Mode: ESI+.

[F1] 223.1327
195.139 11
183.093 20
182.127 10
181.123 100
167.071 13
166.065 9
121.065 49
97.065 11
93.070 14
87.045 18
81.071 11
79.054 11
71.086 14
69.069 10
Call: The ion is C13H19O3+. (p = 1.00). Eluted at 16.5 min.
Annotated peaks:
- 69.069: C5H9+
- 71.086: C5H11+
- 79.054: C6H7+
- 81.071: C6H9+
- 87.045: C4H7O2+
- 93.070: C7H9+
- 97.065: C6H9O+
- 121.065: C8H9O+
- 167.071: C9H11O3+ (loss of C4H8)
- 181.123: C11H17O2+ (loss of C2H2O)
- 195.139: C12H19O2+ (loss of CO)

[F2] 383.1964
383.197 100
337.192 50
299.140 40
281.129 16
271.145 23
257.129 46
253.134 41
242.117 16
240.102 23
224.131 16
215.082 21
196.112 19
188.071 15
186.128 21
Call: Ion C22H27N2O4+, likely [M+H]+ of C22H26N2O4; structure open. (p = 0.94). Eluted at 16.6 min.
Annotated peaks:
- 186.128: C13H16N+
- 188.071: C11H10NO2+
- 196.112: C14H14N+
- 215.082: C12H11N2O2+
- 224.131: C15H16N2+•
- 240.102: C15H14NO2+
- 242.117: C15H16NO2+
- 253.134: C16H17N2O+
- 257.129: C15H17N2O2+
- 271.145: C16H19N2O2+
- 281.129: C17H17N2O2+
- 299.140: C17H19N2O3+ (loss of C5H8O)
- 337.192: C21H25N2O2+ (loss of CH2O2)
- 383.197: C22H27N2O4+ precursor

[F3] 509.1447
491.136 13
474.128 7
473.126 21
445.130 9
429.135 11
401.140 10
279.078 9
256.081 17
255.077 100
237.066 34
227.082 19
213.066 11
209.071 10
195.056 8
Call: The ion is C28H21N4O6+. (p = 0.98). Eluted at 16.8 min.
Annotated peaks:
- 195.056: C12H7N2O+
- 209.071: C13H9N2O+
- 213.066: C12H9N2O2+
- 227.082: C13H11N2O2+
- 237.066: C14H9N2O2+
- 255.077: C14H11N2O3+
- 279.078: C16H11N2O3+
- 445.130: C27H17N4O3+ (loss of CH2O2 + H2O)
- 473.126: C28H17N4O4+ (loss of 2 H2O)
- 491.136: C28H19N4O5+ (loss of H2O)

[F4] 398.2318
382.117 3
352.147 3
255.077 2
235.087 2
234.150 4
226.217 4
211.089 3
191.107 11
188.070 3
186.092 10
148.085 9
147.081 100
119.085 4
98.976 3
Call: The ion is C24H32NO4+. (p = 0.97). Eluted at 16.8 min.
Annotated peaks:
- 147.081: C10H11O+
- 186.092: C12H12NO+
- 191.107: C12H15O2+

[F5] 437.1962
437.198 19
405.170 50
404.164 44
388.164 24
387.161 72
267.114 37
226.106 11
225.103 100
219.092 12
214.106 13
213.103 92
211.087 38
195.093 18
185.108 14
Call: Ion C27H25N4O2+, likely [M+H]+ of C27H24N4O2; structure open. Class: Harmala alkaloids. (p = 0.91). Eluted at 16.9 min.
Annotated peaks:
- 185.108: C12H13N2+
- 195.093: C13H11N2+
- 211.087: C13H11N2O+
- 213.103: C13H13N2O+
- 219.092: C15H11N2+
- 225.103: C14H13N2O+
- 267.114: C16H15N2O2+
- 387.161: C26H19N4+ (loss of CH6O2)
- 404.164: C26H20N4O+•
- 405.170: C26H21N4O+ (loss of CH4O)
- 437.198: C27H25N4O2+ precursor

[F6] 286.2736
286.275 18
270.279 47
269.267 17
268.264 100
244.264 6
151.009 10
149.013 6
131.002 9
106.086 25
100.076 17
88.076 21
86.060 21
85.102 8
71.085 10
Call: The ion is C17H36NO2+. (p = 0.99). Eluted at 17.0 min.
Annotated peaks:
- 71.085: C5H11+
- 85.102: C6H13+
- 244.264: C15H34NO+ (loss of C2H2O)
- 268.264: C17H34NO+ (loss of H2O)
- 286.275: C17H36NO2+ precursor

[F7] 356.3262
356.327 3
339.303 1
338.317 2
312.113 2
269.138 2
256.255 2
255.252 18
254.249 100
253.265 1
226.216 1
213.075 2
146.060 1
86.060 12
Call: Ion C20H42N3O2+, likely [M+H]+ of C20H41N3O2; structure open. (p = 0.97). Eluted at 17.1 min.
Annotated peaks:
- 86.060: C4H8NO+
- 254.249: C16H32NO+
- 356.327: C20H42N3O2+ precursor

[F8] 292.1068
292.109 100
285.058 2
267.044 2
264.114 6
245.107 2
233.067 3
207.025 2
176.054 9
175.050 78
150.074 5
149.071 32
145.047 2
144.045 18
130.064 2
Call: Ion C17H14N3O2+, likely [M+H]+ of C17H13N3O2; structure open. (p = 0.98). Eluted at 17.6 min.
Annotated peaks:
- 144.045: C9H6NO+
- 149.071: C8H9N2O+
- 175.050: C9H7N2O2+
- 264.114: C16H14N3O+ (loss of CO)
- 292.109: C17H14N3O2+ precursor

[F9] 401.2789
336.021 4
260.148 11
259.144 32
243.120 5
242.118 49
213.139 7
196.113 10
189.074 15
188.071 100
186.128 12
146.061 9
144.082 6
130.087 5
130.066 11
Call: Ion C24H37N2O3+, likely [M+H]+ of C24H36N2O3; structure open. (p = 0.96). Eluted at 17.7 min.
Annotated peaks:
- 130.066: C9H8N+
- 130.087: C6H12NO2+
- 146.061: C9H8NO+
- 186.128: C13H16N+
- 188.071: C11H10NO2+
- 196.113: C14H14N+
- 213.139: C14H17N2+
- 242.118: C15H16NO2+
- 259.144: C15H19N2O2+

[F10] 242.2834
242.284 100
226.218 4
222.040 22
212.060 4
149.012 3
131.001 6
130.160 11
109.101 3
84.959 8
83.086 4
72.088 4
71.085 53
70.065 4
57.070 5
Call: The ion is C16H36N+. (p = 0.99). Eluted at 17.8 min.
Annotated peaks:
- 57.070: C4H9+
- 71.085: C5H11+
- 83.086: C6H11+
- 130.160: C8H20N+
- 242.284: C16H36N+ precursor

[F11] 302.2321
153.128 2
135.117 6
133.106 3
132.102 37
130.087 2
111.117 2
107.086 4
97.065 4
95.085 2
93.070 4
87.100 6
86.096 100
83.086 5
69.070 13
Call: Ion C16H32NO4+, likely [M+H]+ of C16H31NO4; structure open. Class: Carboxylic acids and derivatives. (p = 0.99). Eluted at 18.3 min.
Annotated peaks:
- 69.070: C5H9+
- 83.086: C6H11+
- 86.096: C5H12N+
- 107.086: C8H11+
- 132.102: C6H14NO2+
- 135.117: C10H15+

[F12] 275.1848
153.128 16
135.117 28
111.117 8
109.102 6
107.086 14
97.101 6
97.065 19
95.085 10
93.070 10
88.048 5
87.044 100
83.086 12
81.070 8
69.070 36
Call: Ion C14H27O5+, likely [M+H]+ of C14H26O5; structure open. (p = 0.98). Eluted at 18.4 min.
Annotated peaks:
- 69.070: C5H9+
- 81.070: C6H9+
- 83.086: C6H11+
- 87.044: C4H7O2+
- 93.070: C7H9+
- 95.085: C7H11+
- 97.065: C6H9O+
- 97.101: C7H13+
- 107.086: C8H11+
- 109.102: C8H13+
- 111.117: C8H15+
- 135.117: C10H15+
- 153.128: C10H17O+

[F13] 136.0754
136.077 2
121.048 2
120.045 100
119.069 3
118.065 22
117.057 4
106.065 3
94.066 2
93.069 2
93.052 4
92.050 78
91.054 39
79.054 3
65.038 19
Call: The ion is C8H10NO+. (p = 1.00). Eluted at 18.5 min.
Annotated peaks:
- 65.038: C5H5+ (loss of C3H5NO)
- 91.054: C7H7+ (loss of CH3NO)
- 92.050: C6H6N+ (loss of C2H4O)
- 118.065: C8H8N+ (loss of H2O)
- 120.045: C7H6NO+ (loss of CH4)
- 136.077: C8H10NO+ precursor

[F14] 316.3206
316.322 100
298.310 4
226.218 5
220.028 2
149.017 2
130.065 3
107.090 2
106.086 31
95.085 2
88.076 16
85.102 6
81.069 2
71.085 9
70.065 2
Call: Ion C19H42NO2+, likely [M+H]+ of C19H41NO2; structure open. (p = 0.85). Eluted at 18.5 min.
Ranked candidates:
- 2-[2-hydroxyethyl(pentadecyl)amino]ethanol, CCCCCCCCCCCCCCCN(CCO)CCO as [M+H]+ (0.35)
- FA 19:0, CCCCCCCCCCCCCCCCCCC(=O)O as [M+NH4]+ (0.16)
- Methyl stearate, CCCCCCCCCCCCCCCCCC(=O)OC as [M+NH4]+ (0.11)
- something else (0.38)
Annotated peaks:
- 70.065: C4H8N+
- 71.085: C5H11+
- 81.069: C6H9+
- 85.102: C6H13+
- 88.076: C4H10NO+
- 95.085: C7H11+
- 106.086: C4H12NO2+
- 298.310: C19H40NO+ (loss of H2O)
- 316.322: C19H42NO2+ precursor

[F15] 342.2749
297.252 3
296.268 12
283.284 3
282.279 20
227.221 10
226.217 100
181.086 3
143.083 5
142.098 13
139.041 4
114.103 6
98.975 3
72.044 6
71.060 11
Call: Ion C18H36N3O3+; neutral C18H35N3O3, RDBE 3; structure open. Eluted at 18.5 min.
Annotated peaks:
- 71.060: C3H7N2+
- 72.044: C3H6NO+
- 114.103: C5H12N3+
- 142.098: C6H12N3O+
- 143.083: C6H11N2O2+
- 226.217: C14H28NO+

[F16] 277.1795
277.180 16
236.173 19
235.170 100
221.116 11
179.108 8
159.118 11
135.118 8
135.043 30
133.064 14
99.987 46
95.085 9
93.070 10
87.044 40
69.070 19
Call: The ion is C17H25O3+. (p = 0.97). Eluted at 18.6 min.
Annotated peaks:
- 69.070: C5H9+
- 87.044: C4H7O2+
- 93.070: C7H9+
- 95.085: C7H11+
- 133.064: C9H9O+
- 135.118: C10H15+
- 159.118: C12H15+
- 235.170: C15H23O2+ (loss of C2H2O)
- 277.180: C17H25O3+ precursor

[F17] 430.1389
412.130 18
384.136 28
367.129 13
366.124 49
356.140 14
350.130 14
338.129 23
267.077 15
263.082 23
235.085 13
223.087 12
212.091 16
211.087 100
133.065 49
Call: Ion C24H20N3O5+, likely [M+H]+ of C24H19N3O5; structure open. (p = 0.90). Eluted at 18.6 min.
Annotated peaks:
- 133.065: C9H9O+
- 211.087: C13H11N2O+
- 223.087: C14H11N2O+
- 235.085: C12H13NO4+•
- 263.082: C16H11N2O2+
- 267.077: C15H11N2O3+
- 338.129: C22H16N3O+ (loss of C2H4O4)
- 350.130: C23H16N3O+ (loss of CH4O4)
- 356.140: C22H18N3O2+ (loss of C2H2O3)
- 366.124: C23H16N3O2+ (loss of CH2O2 + H2O)
- 384.136: C23H18N3O3+ (loss of CH2O2)
- 412.130: C24H18N3O4+ (loss of H2O)

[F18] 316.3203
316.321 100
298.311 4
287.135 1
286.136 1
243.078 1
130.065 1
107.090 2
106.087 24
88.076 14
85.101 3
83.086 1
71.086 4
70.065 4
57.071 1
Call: The ion is C19H42NO2+. (p = 1.00). Eluted at 19.0 min.
Annotated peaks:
- 71.086: C5H11+
- 85.101: C6H13+
- 298.311: C19H40NO+ (loss of H2O)
- 316.321: C19H42NO2+ precursor

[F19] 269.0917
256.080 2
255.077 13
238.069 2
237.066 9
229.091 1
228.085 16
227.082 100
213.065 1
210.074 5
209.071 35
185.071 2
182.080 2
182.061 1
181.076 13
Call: The ion is C15H13N2O3+. Class: Harmala alkaloids. (p = 1.00). Eluted at 19.1 min.
Annotated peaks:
- 181.076: C12H9N2+ (loss of C3H4O3)
- 209.071: C13H9N2O+ (loss of C2H4O2)
- 227.082: C13H11N2O2+ (loss of C2H2O)
- 237.066: C14H9N2O2+ (loss of CH4O)
- 255.077: C14H11N2O3+ (loss of CH2)

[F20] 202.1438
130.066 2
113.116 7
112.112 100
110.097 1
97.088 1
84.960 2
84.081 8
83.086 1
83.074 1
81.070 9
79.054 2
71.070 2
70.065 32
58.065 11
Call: Ion C10H20NO3+, likely [M+H]+ of C10H19NO3; structure open. Class: Piperidines. (p = 0.99). Eluted at 19.3 min.
Annotated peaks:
- 58.065: C3H8N+
- 70.065: C4H8N+
- 81.070: C6H9+
- 84.081: C5H10N+
- 112.112: C7H14N+ (loss of C3H6O3)

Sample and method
Organism: Pseudomonas fluorescens
Mass spectrometer: maXis
Preparation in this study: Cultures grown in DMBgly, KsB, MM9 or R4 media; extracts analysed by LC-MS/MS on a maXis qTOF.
This injection: strain: Pf0-1 LK194 Gac+; medium: DMBgly
Data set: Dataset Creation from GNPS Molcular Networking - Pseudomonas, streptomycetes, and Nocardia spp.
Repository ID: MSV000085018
